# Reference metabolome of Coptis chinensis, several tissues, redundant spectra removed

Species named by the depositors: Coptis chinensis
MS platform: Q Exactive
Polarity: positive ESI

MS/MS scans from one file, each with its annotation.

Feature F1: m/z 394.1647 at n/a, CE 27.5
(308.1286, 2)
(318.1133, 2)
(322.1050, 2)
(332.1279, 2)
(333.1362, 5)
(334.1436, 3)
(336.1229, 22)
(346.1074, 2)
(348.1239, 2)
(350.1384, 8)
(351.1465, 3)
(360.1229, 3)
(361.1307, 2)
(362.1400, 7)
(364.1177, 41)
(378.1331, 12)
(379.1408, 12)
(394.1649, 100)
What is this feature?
Composition C23H24NO5+; not identified further. Confidence 1.00.
Peak formulas, by exact mass: 394.1649 precursor; 379.1408 C22H21NO5+•; 378.1331 C22H20NO5+ loss of CH4; 364.1177 C21H18NO5+ loss of C2H6; 362.1400 C22H20NO4+ loss of CH4O; 360.1229 C22H18NO4+ loss of CH6O; 350.1384 C21H20NO4+ loss of C2H4O; 348.1239 C21H18NO4+ loss of C2H6O; 346.1074 C21H16NO4+ loss of C2H8O; 336.1229 C20H18NO4+ loss of C3H6O; 334.1436 C21H20NO3+ loss of C2H4O2; 333.1362 C21H19NO3+•; 332.1279 C21H18NO3+ loss of C2H6O2; 318.1133 C20H16NO3+ loss of C3H8O2; 308.1286 C19H18NO3+ loss of C4H6O2

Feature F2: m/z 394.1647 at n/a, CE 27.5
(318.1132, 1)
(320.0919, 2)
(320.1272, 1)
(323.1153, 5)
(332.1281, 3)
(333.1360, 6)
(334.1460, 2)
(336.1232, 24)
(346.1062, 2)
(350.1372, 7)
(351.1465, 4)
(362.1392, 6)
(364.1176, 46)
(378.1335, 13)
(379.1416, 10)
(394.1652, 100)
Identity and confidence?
Composition C23H24NO5+; not identified further. Confidence 1.00.
Peak formulas, by exact mass: 394.1652 precursor; 379.1416 C22H21NO5+•; 378.1335 C22H20NO5+ loss of CH4; 364.1176 C21H18NO5+ loss of C2H6; 362.1392 C22H20NO4+ loss of CH4O; 336.1232 C20H18NO4+ loss of C3H6O; 333.1360 C21H19NO3+•; 332.1281 C21H18NO3+ loss of C2H6O2; 323.1153 C19H17NO4+•; 320.0919 C19H14NO4+ loss of C4H10O

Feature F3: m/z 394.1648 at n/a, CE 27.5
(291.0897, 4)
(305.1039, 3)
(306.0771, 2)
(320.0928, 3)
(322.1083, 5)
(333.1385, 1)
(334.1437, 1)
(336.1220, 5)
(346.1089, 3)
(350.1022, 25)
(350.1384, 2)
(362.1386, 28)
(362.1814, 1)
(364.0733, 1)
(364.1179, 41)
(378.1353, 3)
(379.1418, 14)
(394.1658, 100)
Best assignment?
Composition C23H24NO5+; not identified further. Confidence 0.99.
Peak formulas, by exact mass: 394.1658 precursor; 379.1418 C22H21NO5+•; 378.1353 C22H20NO5+ loss of CH4; 364.1179 C21H18NO5+ loss of C2H6; 362.1386 C22H20NO4+ loss of CH4O; 350.1384 C21H20NO4+ loss of C2H4O; 350.1022 C20H16NO5+ loss of C3H8; 346.1089 C21H16NO4+ loss of C2H8O; 336.1220 C20H18NO4+ loss of C3H6O; 322.1083 C19H16NO4+ loss of C4H8O; 320.0928 C19H14NO4+ loss of C4H10O

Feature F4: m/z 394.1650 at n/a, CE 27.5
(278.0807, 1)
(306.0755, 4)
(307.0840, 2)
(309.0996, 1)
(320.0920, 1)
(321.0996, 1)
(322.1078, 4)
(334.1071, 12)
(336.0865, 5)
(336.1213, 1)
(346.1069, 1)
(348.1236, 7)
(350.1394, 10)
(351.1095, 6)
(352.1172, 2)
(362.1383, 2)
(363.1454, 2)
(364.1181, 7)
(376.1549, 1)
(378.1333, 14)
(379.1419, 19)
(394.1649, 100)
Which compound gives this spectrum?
Composition C23H24NO5+; not identified further. Confidence 1.00.
Peak formulas, by exact mass: 394.1649 precursor; 379.1419 C22H21NO5+•; 378.1333 C22H20NO5+ loss of CH4; 376.1549 C23H22NO4+ loss of H2O; 364.1181 C21H18NO5+ loss of C2H6; 363.1454 C22H21NO4+•; 362.1383 C22H20NO4+ loss of CH4O; 352.1172 C20H18NO5+ loss of C3H6; 351.1095 C20H17NO5+•; 350.1394 C21H20NO4+ loss of C2H4O; 348.1236 C21H18NO4+ loss of C2H6O; 346.1069 C21H16NO4+ loss of C2H8O; 336.0865 C19H14NO5+ loss of C4H10; 334.1071 C20H16NO4+ loss of C3H8O; 322.1078 C19H16NO4+ loss of C4H8O; 320.0920 C19H14NO4+ loss of C4H10O; 307.0840 C18H13NO4+•; 306.0755 C18H12NO4+ loss of C5H12O; 278.0807 C17H12NO3+ loss of C6H12O2

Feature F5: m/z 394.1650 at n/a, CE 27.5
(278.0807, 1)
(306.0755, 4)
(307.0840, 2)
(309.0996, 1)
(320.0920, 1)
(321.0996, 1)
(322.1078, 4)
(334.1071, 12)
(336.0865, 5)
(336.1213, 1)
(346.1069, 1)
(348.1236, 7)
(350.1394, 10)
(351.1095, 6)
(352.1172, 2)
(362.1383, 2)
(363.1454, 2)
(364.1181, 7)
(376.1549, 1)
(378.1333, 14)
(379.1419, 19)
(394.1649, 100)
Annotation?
Composition C23H24NO5+; not identified further. Confidence 1.00.
Peak formulas, by exact mass: 394.1649 precursor; 379.1419 C22H21NO5+•; 378.1333 C22H20NO5+ loss of CH4; 376.1549 C23H22NO4+ loss of H2O; 364.1181 C21H18NO5+ loss of C2H6; 363.1454 C22H21NO4+•; 362.1383 C22H20NO4+ loss of CH4O; 352.1172 C20H18NO5+ loss of C3H6; 351.1095 C20H17NO5+•; 350.1394 C21H20NO4+ loss of C2H4O; 348.1236 C21H18NO4+ loss of C2H6O; 346.1069 C21H16NO4+ loss of C2H8O; 336.0865 C19H14NO5+ loss of C4H10; 334.1071 C20H16NO4+ loss of C3H8O; 322.1078 C19H16NO4+ loss of C4H8O; 320.0920 C19H14NO4+ loss of C4H10O; 307.0840 C18H13NO4+•; 306.0755 C18H12NO4+ loss of C5H12O; 278.0807 C17H12NO3+ loss of C6H12O2
